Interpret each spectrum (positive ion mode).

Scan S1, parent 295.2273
{"msms": [[57.071, 17, "C4H9+"], [81.071, 23, "C6H9+"], [83.086, 12, "C6H11+"], [95.050, 18, "C6H7O+"], [95.086, 32, "C7H11+"], [97.066, 21, "C6H9O+"], [99.045, 21, "C5H7O2+"], [99.081, 20, "C6H11O+"], [107.086, 19, "C8H11+"], [109.065, 13, "C7H9O+"], [109.102, 32, "C8H13+"], [113.060, 13, "C6H9O2+"], [119.086, 23, "C9H11+"], [121.102, 20, "C9H13+"], [123.081, 100, "C8H11O+"], [123.118, 20, "C9H15+"], [125.096, 18, "C8H13O+"], [133.101, 16, "C10H13+"], [135.081, 13, "C9H11O+"], [135.117, 15, "C10H15+"], [137.097, 28, "C9H13O+"], [139.076, 18, "C8H11O2+"], [147.117, 12], [149.133, 17, "C11H17+"], [159.117, 22, "C12H15+"], [161.097, 14, "C11H13O+"], [171.138, 27, "C10H19O2+"], [172.142, 23], [173.132, 16], [179.107, 41, "C11H15O2+"], [201.128, 14], [219.139, 15], [237.149, 13, "C14H21O3+"], [277.180, 13], [277.217, 16, "C18H29O2+"], [295.228, 14, "C18H31O3+ (precursor)"]]}
Call: Composition C18H31O3+; not identified further. Observed at 15.1 min.

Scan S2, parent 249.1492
{"msms": [[57.071, 5, "C4H9+"], [59.050, 5, "C3H7O+"], [71.086, 4], [93.071, 8, "C7H9+"], [95.086, 3], [101.060, 7, "C5H9O2+"], [107.086, 16, "C8H11+"], [111.045, 67, "C6H7O2+"], [113.060, 4], [118.078, 4], [121.102, 18, "C9H13+"], [123.045, 3], [123.081, 84, "C8H11O+"], [133.102, 5, "C10H13+"], [137.060, 12, "C8H9O2+"], [139.112, 3], [145.101, 4, "C11H13+"], [147.117, 8, "C11H15+"], [150.068, 3], [161.096, 16, "C11H13O+"], [161.133, 10, "C12H17+"], [185.133, 5, "C14H17+"], [187.149, 100, "C14H19+"], [189.127, 7], [207.138, 12, "C13H19O2+"], [231.138, 7, "C15H19O2+"], [249.148, 20, "C15H21O3+ (precursor)"]]}
Call: Composition C15H21O3+; not identified further. Observed at 15.1 min.

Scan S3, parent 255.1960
{"msms": [[57.071, 14, "C4H9+"], [67.055, 7, "C5H7+"], [69.071, 10, "C5H9+"], [71.087, 6, "C5H11+"], [81.071, 15, "C6H9+"], [83.086, 9, "C6H11+"], [85.066, 5, "C5H9O+"], [93.070, 7, "C7H9+"], [95.086, 25, "C7H11+"], [97.066, 14, "C6H9O+"], [97.102, 8, "C7H13+"], [99.045, 8, "C5H7O2+"], [101.061, 6, "C5H9O2+"], [107.086, 8, "C8H11+"], [109.102, 27, "C8H13+"], [111.045, 6, "C6H7O2+"], [111.081, 8, "C7H11O+"], [121.102, 14, "C9H13+"], [123.081, 26, "C8H11O+"], [123.117, 8, "C9H15+"], [125.097, 6, "C8H13O+"], [135.117, 14, "C10H15+"], [137.097, 23, "C9H13O+"], [139.076, 14, "C8H11O2+"], [149.133, 10, "C11H17+"], [151.113, 5, "C10H15O+"], [151.149, 8, "C11H19+"], [153.092, 5, "C9H13O2+"], [159.117, 7, "C12H15+"], [167.144, 6, "C11H19O+"], [177.127, 9], [179.107, 18], [193.160, 6, "C13H21O+"], [195.139, 100, "C12H19O2+"], [237.148, 8], [237.185, 13, "C15H25O2+"]]}
Call: Ion C15H27O3+, likely [M+H]+ of C15H26O3; structure open. Observed at 15.1 min.

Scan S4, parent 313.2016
{"msms": [[55.055, 11, "C4H7+"], [57.071, 14, "C4H9+"], [59.050, 14, "C3H7O+"], [67.055, 16, "C5H7+"], [69.071, 21, "C5H9+"], [71.087, 11, "C5H11+"], [81.071, 24, "C6H9+"], [83.086, 29, "C6H11+"], [85.066, 13, "C5H9O+"], [91.055, 15, "C7H7+"], [93.071, 22, "C7H9+"], [95.050, 14, "C6H7O+"], [95.086, 62, "C7H11+"], [97.065, 69, "C6H9O+"], [99.045, 67, "C5H7O2+"], [99.081, 13, "C6H11O+"], [101.061, 35, "C5H9O2+"], [107.086, 35, "C8H11+"], [109.066, 15, "C7H9O+"], [109.102, 49, "C8H13+"], [111.081, 42, "C7H11O+"], [113.060, 30, "C6H9O2+"], [115.076, 16, "C6H11O2+"], [119.086, 28, "C9H11+"], [121.101, 29, "C9H13+"], [123.081, 100, "C8H11O+"], [123.118, 13, "C9H15+"], [125.097, 40, "C8H13O+"], [135.117, 24, "C10H15+"], [137.096, 100, "C9H13O+"], [139.076, 17, "C8H11O2+"], [139.113, 11, "C9H15O+"], [149.133, 14, "C11H17+"], [153.128, 16, "C10H17O+"], [159.118, 20, "C12H15+"], [179.108, 12, "C11H15O2+"]]}
Call: Ion C17H29O5+, likely [M+H]+ of C17H28O5; structure open. Observed at 15.1 min.

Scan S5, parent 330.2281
{"msms": [[59.050, 13, "C3H7O+"], [67.055, 6, "C5H7+"], [69.071, 6, "C5H9+"], [81.071, 17, "C6H9+"], [93.071, 10, "C7H9+"], [95.086, 41, "C7H11+"], [97.065, 70, "C6H9O+"], [98.985, 27], [99.045, 56, "C5H7O2+"], [99.081, 15, "C6H11O+"], [101.060, 55, "C5H9O2+"], [107.086, 19, "C8H11+"], [109.102, 30, "C8H13+"], [111.081, 19, "C7H11O+"], [113.060, 33, "C6H9O2+"], [114.063, 7], [115.076, 7, "C6H11O2+"], [119.086, 22, "C9H11+"], [121.102, 22, "C9H13+"], [123.081, 100, "C8H11O+"], [123.117, 7, "C9H15+"], [125.097, 26, "C8H13O+"], [135.117, 16, "C10H15+"], [137.097, 51, "C9H13O+"], [139.076, 15, "C8H11O2+"], [141.092, 10, "C8H13O2+"], [149.133, 7, "C11H17+"], [153.092, 14, "C9H13O2+"], [157.087, 30, "C8H13O3+"], [159.118, 15, "C12H15+"], [179.107, 17, "C11H15O2+"], [195.102, 11], [235.171, 14, "C15H23O2+"], [253.180, 12, "C15H25O3+"], [255.160, 7, "C14H23O4+"], [277.217, 16]]}
Call: Ion C17H32NO5+, likely [M+NH4]+ of C17H28O5; structure open. Observed at 15.2 min.

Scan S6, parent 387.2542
{"msms": [[55.055, 11, "C4H7+"], [81.071, 7, "C6H9+"], [83.050, 4, "C5H7O+"], [85.065, 4, "C5H9O+"], [95.086, 11, "C7H11+"], [97.066, 15, "C6H9O+"], [99.045, 9, "C5H7O2+"], [99.081, 4], [105.071, 25, "C8H9+"], [109.102, 7, "C8H13+"], [111.081, 4], [113.060, 5, "C6H9O2+"], [121.065, 4], [123.081, 17, "C8H11O+"], [123.117, 3], [137.097, 4], [145.101, 5, "C11H13+"], [147.117, 4, "C11H15+"], [149.024, 17, "C8H5O3+"], [155.086, 18, "C12H11+"], [157.102, 4], [173.097, 15, "C12H13O+"], [183.118, 14, "C14H15+"], [197.133, 8, "C15H17+"], [209.133, 9, "C16H17+"], [210.141, 3], [211.149, 4, "C16H19+"], [221.081, 8], [227.145, 4, "C16H19O+"], [293.192, 10, "C21H25O+"], [311.202, 57, "C21H27O2+"], [325.218, 4, "C22H29O2+"], [333.222, 10, "C24H29O+"], [351.233, 17, "C24H31O2+"], [369.243, 100, "C24H33O3+"], [387.253, 8, "C24H35O4+ (precursor)"]]}
Call: Composition C24H35O4+; not identified further. Likely class: Steroids and steroid derivatives. Observed at 15.2 min.

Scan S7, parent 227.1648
{"msms": [[55.055, 21, "C4H7+"], [57.071, 39, "C4H9+"], [67.055, 28, "C5H7+"], [69.071, 47, "C5H9+"], [71.086, 19, "C5H11+"], [79.055, 18, "C6H7+"], [81.071, 52, "C6H9+"], [83.086, 41, "C6H11+"], [85.066, 29, "C5H9O+"], [93.071, 47, "C7H9+"], [95.086, 69, "C7H11+"], [97.065, 35, "C6H9O+"], [97.102, 29, "C7H13+"], [107.086, 46, "C8H11+"], [109.065, 54, "C7H9O+"], [109.102, 47, "C8H13+"], [111.045, 23, "C6H7O2+"], [111.081, 25, "C7H11O+"], [113.060, 19, "C6H9O2+"], [121.102, 89, "C9H13+"], [123.081, 100, "C8H11O+"], [123.117, 47, "C9H15+"], [125.097, 20, "C8H13O+"], [135.118, 55, "C10H15+"], [139.112, 23, "C9H15O+"], [149.097, 30, "C10H13O+"], [149.133, 35], [151.112, 27, "C10H15O+"], [153.091, 20, "C9H13O2+"], [153.128, 20, "C10H17O+"], [163.112, 28, "C11H15O+"], [167.108, 29, "C10H15O2+"], [169.086, 45, "C9H13O3+"], [191.107, 20], [209.118, 18], [209.154, 23, "C13H21O2+"]]}
Call: Level 3: related to the [M+H]+ ion of 5-Dodecanolide, CCCCCCCC1CCCC(=O)O1, with +CO (+27.9949 Da). Likely C13H22O3, observed as [M+H]+. The formula is firmer than the structure. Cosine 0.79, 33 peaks. Observed at 15.2 min.

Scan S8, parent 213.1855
{"msms": [[55.055, 20, "C4H7+"], [57.071, 33, "C4H9+"], [67.055, 18, "C5H7+"], [69.071, 55, "C5H9+"], [71.086, 21, "C5H11+"], [73.066, 51, "C4H9O+"], [81.071, 54, "C6H9+"], [83.086, 47, "C6H11+"], [85.029, 16, "C4H5O2+"], [85.066, 23, "C5H9O+"], [93.071, 43, "C7H9+"], [95.086, 100, "C7H11+"], [97.066, 44, "C6H9O+"], [97.102, 45, "C7H13+"], [99.081, 17, "C6H11O+"], [107.086, 62, "C8H11+"], [109.065, 27, "C7H9O+"], [109.102, 68, "C8H13+"], [111.081, 49, "C7H11O+"], [115.076, 24, "C6H11O2+"], [121.102, 66], [123.081, 20], [125.097, 20, "C8H13O+"], [127.112, 16, "C8H15O+"], [135.081, 20], [135.117, 61, "C10H15+"], [137.096, 31], [139.112, 17, "C9H15O+"], [149.133, 21, "C11H17+"], [153.091, 23], [153.128, 18, "C10H17O+"], [177.128, 14], [177.164, 43, "C13H21+"], [195.138, 34], [195.174, 16], [213.184, 19, "C13H25O2+ (precursor)"]]}
Call: Ion C13H25O2+, likely [M+H]+ of C13H24O2; structure open. Observed at 15.2 min.

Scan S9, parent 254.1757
{"msms": [[57.071, 5, "C4H9+"], [81.071, 4], [83.050, 2], [83.086, 2], [95.086, 3], [97.066, 2], [109.065, 7, "C7H9O+"], [109.102, 3], [111.081, 3], [121.102, 4], [123.081, 4], [137.096, 4, "C9H13O+"], [163.075, 4], [179.107, 2], [191.144, 100, "C13H19O+"], [192.147, 3], [193.159, 20, "C13H21O+"], [195.139, 9, "C12H19O2+"], [201.127, 5], [219.138, 50, "C14H19O2+"], [220.142, 3], [237.149, 69, "C14H21O3+"], [238.152, 3]]}
Call: Composition C14H24NO3+; not identified further. Observed at 15.3 min.

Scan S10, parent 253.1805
{"msms": [[57.071, 15, "C4H9+"], [67.055, 11, "C5H7+"], [69.071, 12, "C5H9+"], [71.086, 12, "C5H11+"], [81.071, 25, "C6H9+"], [83.086, 16, "C6H11+"], [85.065, 12, "C5H9O+"], [95.086, 35, "C7H11+"], [99.081, 12, "C6H11O+"], [107.086, 18, "C8H11+"], [109.065, 11, "C7H9O+"], [109.102, 29, "C8H13+"], [111.081, 12, "C7H11O+"], [119.086, 14, "C9H11+"], [121.102, 22, "C9H13+"], [123.081, 26, "C8H11O+"], [123.117, 19, "C9H15+"], [125.096, 22, "C8H13O+"], [133.101, 16, "C10H13+"], [135.117, 11, "C10H15+"], [137.096, 19, "C9H13O+"], [141.091, 10, "C8H13O2+"], [147.117, 10, "C11H15+"], [149.133, 14, "C11H17+"], [155.107, 14, "C9H15O2+"], [167.143, 11, "C11H19O+"], [175.149, 12, "C13H19+"], [177.128, 11, "C12H17O+"], [191.144, 72, "C13H19O+"], [193.159, 35, "C13H21O+"], [195.102, 13, "C11H15O3+"], [217.159, 10], [219.138, 39, "C14H19O2+"], [235.170, 15, "C15H23O2+"], [237.149, 100, "C14H21O3+"], [253.180, 13, "C15H25O3+ (precursor)"]]}
Call: Composition C15H25O3+; not identified further. Observed at 15.3 min.

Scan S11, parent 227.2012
{"msms": [[57.071, 49, "C4H9+"], [67.055, 27, "C5H7+"], [69.071, 64, "C5H9+"], [71.050, 21, "C4H7O+"], [71.086, 25, "C5H11+"], [81.071, 49, "C6H9+"], [83.086, 54, "C6H11+"], [85.066, 31, "C5H9O+"], [85.102, 18, "C6H13+"], [93.071, 46, "C7H9+"], [95.086, 80, "C7H11+"], [97.065, 29, "C6H9O+"], [97.102, 34, "C7H13+"], [99.081, 17, "C6H11O+"], [107.086, 55, "C8H11+"], [109.065, 47, "C7H9O+"], [109.102, 62, "C8H13+"], [111.045, 20], [111.081, 31, "C7H11O+"], [111.117, 18, "C8H15+"], [121.102, 81, "C9H13+"], [123.081, 100, "C8H11O+"], [123.117, 51, "C9H15+"], [135.081, 23], [135.117, 44], [139.112, 28], [149.097, 31], [149.133, 49, "C11H17+"], [151.112, 33], [153.128, 25, "C10H17O+"], [163.112, 21], [167.107, 20], [169.086, 41], [191.107, 21], [191.180, 19, "C14H23+"], [227.202, 22, "C14H27O2+ (precursor)"]]}
Call: Ion C14H27O2+, likely [M+H]+ of C14H26O2; structure open. Likely class: Fatty Acyls. Observed at 15.3 min.

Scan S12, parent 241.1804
{"msms": [[57.071, 38, "C4H9+"], [67.055, 23, "C5H7+"], [69.071, 36, "C5H9+"], [71.050, 17], [71.086, 19, "C5H11+"], [81.034, 20], [81.071, 51, "C6H9+"], [83.087, 33, "C6H11+"], [85.065, 26, "C5H9O+"], [93.071, 25, "C7H9+"], [95.086, 61, "C7H11+"], [97.066, 25, "C6H9O+"], [97.102, 23, "C7H13+"], [99.081, 17, "C6H11O+"], [101.060, 17], [105.034, 27], [107.086, 100, "C8H11+"], [109.065, 17, "C7H9O+"], [109.102, 47, "C8H13+"], [113.060, 18], [119.086, 22, "C9H11+"], [121.102, 82, "C9H13+"], [123.081, 59, "C8H11O+"], [123.117, 76, "C9H15+"], [125.097, 76, "C8H13O+"], [127.112, 20], [135.117, 23, "C10H15+"], [137.133, 21, "C10H17+"], [147.118, 30, "C11H15+"], [149.133, 19, "C11H17+"], [163.149, 18], [165.128, 67], [177.165, 30, "C13H21+"], [183.139, 18, "C11H19O2+"], [187.149, 21, "C14H19+"], [223.170, 30, "C14H23O2+"]]}
Call: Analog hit: 8-hydroxy-8-(3-octyloxiran-2-yl)octanoic acid | CCCCCCCCC1OC1C(O)CCCCCCC(=O)O | [M+H-H2O]+ | delta -56.0626 | -C4H8. Ion formula C14H25O3+. The formula is firmer than the structure. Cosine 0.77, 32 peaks. Observed at 15.3 min.

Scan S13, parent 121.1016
{"msms": [[56.050, 5], [59.050, 3], [65.039, 3], [67.055, 4], [77.039, 3], [78.053, 2], [79.055, 18, "C6H7+"], [84.961, 59], [89.003, 10], [91.055, 31, "C7H7+"], [93.071, 100, "C7H9+"], [94.065, 4], [95.050, 28], [98.008, 6], [103.055, 11], [104.071, 19], [105.045, 11], [105.071, 25, "C8H9+"], [121.102, 49, "C9H13+ (precursor)"]]}
Call: Composition C9H13+; not identified further. Observed at 15.4 min.
Candidates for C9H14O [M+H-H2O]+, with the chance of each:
- 2-methylocta-3,5,7-trien-2-ol, C=CC=CC=CC(C)(C)O (6%)
- nona-3,5,7-trien-2-ol, CC=CC=CC=CC(C)O (6%)
- 2,6-dimethylhept-5-en-3-yn-2-ol, CC(C)=CC#CC(C)(C)O (4%)
- something else (84%)

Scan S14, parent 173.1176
{"msms": [[55.055, 6, "C4H7+"], [57.035, 5, "C3H5O+"], [57.071, 12, "C4H9+"], [67.055, 39, "C5H7+"], [69.071, 15, "C5H9+"], [71.050, 11, "C4H7O+"], [71.087, 4], [79.055, 5, "C6H7+"], [81.071, 22, "C6H9+"], [83.050, 5], [83.086, 7, "C6H11+"], [85.066, 13, "C5H9O+"], [89.060, 6, "C4H9O2+"], [93.071, 4, "C7H9+"], [95.050, 5, "C6H7O+"], [95.086, 55, "C7H11+"], [97.065, 32, "C6H9O+"], [99.045, 6, "C5H7O2+"], [101.060, 4], [109.066, 18, "C7H9O+"], [109.102, 100, "C8H13+"], [111.045, 22], [111.081, 7, "C7H11O+"], [113.060, 35, "C6H9O2+"], [113.097, 6, "C7H13O+"], [115.076, 20, "C6H11O2+"], [119.086, 5, "C9H11+"], [127.076, 34, "C7H11O2+"], [127.112, 29, "C8H15O+"], [129.055, 4], [137.061, 7], [137.097, 12, "C9H13O+"], [149.962, 6], [155.071, 30], [155.107, 23, "C9H15O2+"], [173.119, 6, "C9H17O3+ (precursor)"]]}
Call: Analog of FA 9:2; mass difference +18.0106, +H2O. That gives C9H17O3+. The scaffold is a hypothesis. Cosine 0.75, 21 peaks. Observed at 15.5 min.

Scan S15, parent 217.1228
{"msms": [[55.055, 6, "C4H7+"], [57.071, 3], [69.071, 11, "C5H9+"], [71.086, 2], [83.050, 10, "C5H7O+"], [83.086, 6, "C6H11+"], [85.066, 3], [89.060, 15], [93.070, 2], [95.086, 2], [97.065, 3], [97.102, 3], [101.060, 9, "C5H9O2+"], [107.086, 3], [111.045, 100, "C6H7O2+"], [111.081, 3], [111.117, 15], [121.102, 3], [129.055, 12], [131.086, 4], [155.071, 66], [156.094, 4], [157.102, 25, "C12H13+"], [159.081, 2], [163.149, 4], [171.117, 25, "C13H15+"], [173.081, 97], [173.133, 5, "C13H17+"], [175.112, 6, "C12H15O+"], [189.128, 20, "C13H17O+"], [199.097, 9], [199.113, 14, "C14H15O+"], [217.124, 22, "C14H17O2+ (precursor)"]]}
Call: Composition C14H17O2+; not identified further. Observed at 15.5 min.

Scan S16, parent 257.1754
{"msms": [[55.055, 24, "C4H7+"], [57.071, 52, "C4H9+"], [67.055, 28, "C5H7+"], [69.071, 52, "C5H9+"], [71.050, 24, "C4H7O+"], [71.086, 41, "C5H11+"], [81.071, 67, "C6H9+"], [83.086, 46, "C6H11+"], [85.029, 23, "C4H5O2+"], [85.066, 32, "C5H9O+"], [93.071, 37, "C7H9+"], [95.017, 12], [95.086, 83, "C7H11+"], [97.066, 40, "C6H9O+"], [97.102, 30, "C7H13+"], [99.045, 23, "C5H7O2+"], [99.082, 36, "C6H11O+"], [101.061, 11, "C5H9O2+"], [105.071, 13, "C8H9+"], [107.086, 36, "C8H11+"], [109.066, 25, "C7H9O+"], [109.102, 69, "C8H13+"], [111.045, 14, "C6H7O2+"], [111.081, 39, "C7H11O+"], [113.060, 42, "C6H9O2+"], [119.086, 25, "C9H11+"], [121.102, 100, "C9H13+"], [123.081, 51, "C8H11O+"], [123.117, 51, "C9H15+"], [125.097, 12, "C8H13O+"], [127.076, 14, "C7H11O2+"], [133.102, 12, "C10H13+"], [137.097, 28, "C9H13O+"], [139.112, 25, "C9H15O+"], [147.118, 25, "C11H15+"], [181.087, 29]]}
Call: Composition C14H25O4+; not identified further. Observed at 15.5 min.

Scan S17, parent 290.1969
{"msms": [[55.055, 10, "C4H7+"], [57.071, 11, "C4H9+"], [67.055, 21, "C5H7+"], [69.034, 7, "C4H5O+"], [69.071, 9, "C5H9+"], [71.051, 6, "C4H7O+"], [71.086, 8, "C5H11+"], [74.097, 6], [79.055, 6, "C6H7+"], [81.071, 24, "C6H9+"], [83.050, 11, "C5H7O+"], [83.086, 18, "C6H11+"], [85.066, 57, "C5H9O+"], [93.071, 18, "C7H9+"], [95.050, 7, "C6H7O+"], [95.086, 39, "C7H11+"], [97.065, 28, "C6H9O+"], [97.102, 5, "C7H13+"], [98.074, 8], [99.045, 22, "C5H7O2+"], [99.081, 22, "C6H11O+"], [101.060, 19, "C5H9O2+"], [105.070, 5, "C8H9+"], [107.086, 6, "C8H11+"], [109.102, 9, "C8H13+"], [111.045, 6, "C6H7O2+"], [111.081, 8, "C7H11O+"], [113.060, 7, "C6H9O2+"], [119.086, 4, "C9H11+"], [121.102, 100, "C9H13+"], [123.081, 20, "C8H11O+"], [127.076, 5, "C7H11O2+"], [139.076, 5, "C8H11O2+"], [139.112, 20, "C9H15O+"], [149.133, 6, "C11H17+"], [169.086, 21]]}
Call: Ion C14H28NO5+, likely [M+NH4]+ of C14H24O5; structure open. Observed at 15.5 min.

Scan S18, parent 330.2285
{"msms": [[69.071, 8, "C5H9+"], [81.071, 18, "C6H9+"], [83.050, 7, "C5H7O+"], [83.086, 35, "C6H11+"], [85.066, 9, "C5H9O+"], [93.071, 20, "C7H9+"], [95.086, 51, "C7H11+"], [97.066, 45, "C6H9O+"], [98.985, 85], [101.060, 23, "C5H9O2+"], [107.086, 56, "C8H11+"], [109.102, 69, "C8H13+"], [111.081, 45, "C7H11O+"], [113.061, 19, "C6H9O2+"], [119.086, 20, "C9H11+"], [121.102, 30, "C9H13+"], [123.081, 68, "C8H11O+"], [123.118, 10, "C9H15+"], [125.097, 77, "C8H13O+"], [127.112, 9, "C8H15O+"], [135.118, 28, "C10H15+"], [137.096, 100, "C9H13O+"], [139.076, 26, "C8H11O2+"], [149.133, 27, "C11H17+"], [153.092, 21, "C9H13O2+"], [153.128, 11, "C10H17O+"], [155.107, 20, "C9H15O2+"], [159.117, 8, "C12H15+"], [161.097, 7, "C11H13O+"], [177.128, 18, "C12H17O+"], [179.108, 24, "C11H15O2+"], [195.139, 21, "C12H19O2+"], [235.205, 8], [255.160, 10, "C14H23O4+"], [277.217, 20], [295.228, 17]]}
Call: Ion C17H32NO5+, likely [M+NH4]+ of C17H28O5; structure open. Observed at 15.5 min.

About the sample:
Source given for the study: C57BL/6
Acquired on: Q-Exactive
Study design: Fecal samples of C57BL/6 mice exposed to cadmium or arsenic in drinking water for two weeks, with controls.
Method: nanoLC Q-Exactive positive DDA
Project: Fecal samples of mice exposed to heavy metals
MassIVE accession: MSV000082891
